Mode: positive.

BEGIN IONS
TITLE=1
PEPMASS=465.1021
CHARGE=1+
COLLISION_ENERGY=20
303.0487 100 C15H11O7+ (C6H10O5 lost)
303.0610 25
304.0598 11
153.0207 8
274.0482 7
229.0501 6 C13H9O4+
145.0521 6
164.0433 5
304.0424 4
137.0232 4
303.0236 4
247.0515 3
257.0453 3
165.0193 3
END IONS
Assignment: Ion formula C21H21O12+; adduct and structure open. (p = 1.00). RT = 16 s

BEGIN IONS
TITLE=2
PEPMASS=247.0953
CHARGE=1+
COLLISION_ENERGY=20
175.0386 100 C10H7O3+ (C4H8O lost)
229.0868 49 C14H13O3+ (H2O lost)
119.0493 31 C8H7O+ (C6H8O3 lost)
213.0464 29
247.0975 24 precursor
176.0453 22 C10H8O3+•
147.0470 14
147.0389 11
148.0506 11 C9H8O2+•
103.0528 11
230.0885 9
176.0364 9
214.0676 8
131.0561 8
END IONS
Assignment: Ion formula C14H15O4+; adduct and structure open. Class: Coumarins and derivatives. (p = 0.99). RT = 17 s

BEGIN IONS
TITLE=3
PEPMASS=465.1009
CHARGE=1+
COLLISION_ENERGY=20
303.0474 100 C15H11O7+ (C6H10O5 lost)
248.0555 18
304.0516 15
229.0461 5
257.0431 5 C14H9O5+
145.0490 4 C6H9O4+
347.0746 4 C17H15O8+ (C4H6O4 lost)
217.0374 4
121.0319 3
217.0123 3
286.0343 3
307.1141 2
165.0202 2
355.0588 2
END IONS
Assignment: Ion formula C21H21O12+; adduct and structure open. (p = 1.00). RT = 17 s

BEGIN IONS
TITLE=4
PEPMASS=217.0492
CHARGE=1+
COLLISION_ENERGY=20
174.0310 100 C10H6O3+•
202.0263 61 C11H6O4+•
161.0602 30 C10H9O2+ (C2O2 lost)
118.0413 25 C8H6O+•
146.0357 15 C9H6O2+•
217.0514 13 precursor
145.0278 12 C9H5O2+ (C3H4O2 lost)
117.0656 8
115.0559 7
185.0193 7
203.0342 6 C11H7O4+ (CH2 lost)
175.0367 6
175.0260 5
189.0547 5 C11H9O3+ (CO lost)
END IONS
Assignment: Ion formula C12H9O4+; adduct and structure open. (p = 1.00). RT = 18 s

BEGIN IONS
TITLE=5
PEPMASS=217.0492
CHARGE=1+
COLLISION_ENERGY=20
174.0319 100 C10H6O3+•
202.0252 83 C11H6O4+•
161.0585 41 C10H9O2+ (C2O2 lost)
118.0418 23 C8H6O+•
145.0294 20
146.0354 19 C9H6O2+•
203.0305 14
185.0179 7
131.0484 7 C9H7O+ (C3H2O3 lost)
175.0298 6
189.0549 6 C11H9O3+ (CO lost)
115.0554 5
117.0343 5 C8H5O+ (C4H4O3 lost)
175.0387 4 C10H7O3+ (C2H2O lost)
END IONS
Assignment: Ion formula C12H9O4+; adduct and structure open. Class: Coumarins and derivatives. (p = 1.00). RT = 19 s

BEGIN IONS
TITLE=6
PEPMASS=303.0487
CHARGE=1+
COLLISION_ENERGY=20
217.0123 100
247.0497 37
232.0374 26 C12H8O5+•
247.0699 25
153.0157 23
229.0505 21 C13H9O4+ (C2H2O3 lost)
203.0364 18
189.0202 17
241.1187 11
161.0231 11 C9H5O3+ (C6H6O4 lost)
201.0177 9
173.0232 9
175.0364 7
133.0256 6
END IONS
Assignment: Ion formula C15H11O7+; adduct and structure open. May be an in-source fragment. (p = 0.97). RT = 19 s

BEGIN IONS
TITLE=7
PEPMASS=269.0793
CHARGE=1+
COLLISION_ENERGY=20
173.0242 100
201.0166 48
199.0277 31
203.0355 20
129.0344 18 C9H5O+ (C7H8O3 lost)
147.0421 18
145.0268 18
157.0334 17
269.0824 12 precursor
157.0260 11
147.0317 9
185.0226 8
158.0257 7
174.0268 7
END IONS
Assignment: Ion formula C16H13O4+; adduct and structure open. (p = 1.00). RT = 20 s.
Chance of each structure: Heraclenol, CC(C)(O)C(O)COc1c2occc2cc2ccc(=O)oc12 as [M+H-2H2O]+ (0.26); HY-N3480, C=C(C)C(O)COc1c2occc2cc2ccc(=O)oc12 as [M+H-H2O]+ (0.09); Heraclenin, CC1(C)OC1COc1c2occc2cc2ccc(=O)oc12 as [M+H-H2O]+ (0.08); none of these (0.57)

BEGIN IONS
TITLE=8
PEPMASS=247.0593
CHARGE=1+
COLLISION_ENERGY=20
217.0129 100
189.0182 22
232.0362 18 C12H8O5+•
161.0227 17 C9H5O3+ (C4H6O2 lost)
218.0168 14
105.0341 9 C7H5O+ (C6H6O4 lost)
133.0284 8 C8H5O2+ (C5H6O3 lost)
247.0610 5 precursor
175.0376 4
190.0217 3
233.0404 3
219.0188 2
176.0446 2
171.0058 2
END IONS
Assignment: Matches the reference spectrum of Isopimpinellin. Formula C13H10O5, ion [M+H]+, structure c12ccc(=O)oc1c(OC)c1occc1c2OC. RT = 20 s

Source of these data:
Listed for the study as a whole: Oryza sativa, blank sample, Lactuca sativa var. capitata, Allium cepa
Mass spectrometer: Waters Xevo G2 Q-Tof
This injection: tissue: leaf, stem; organism: Glehnia littoralis
Data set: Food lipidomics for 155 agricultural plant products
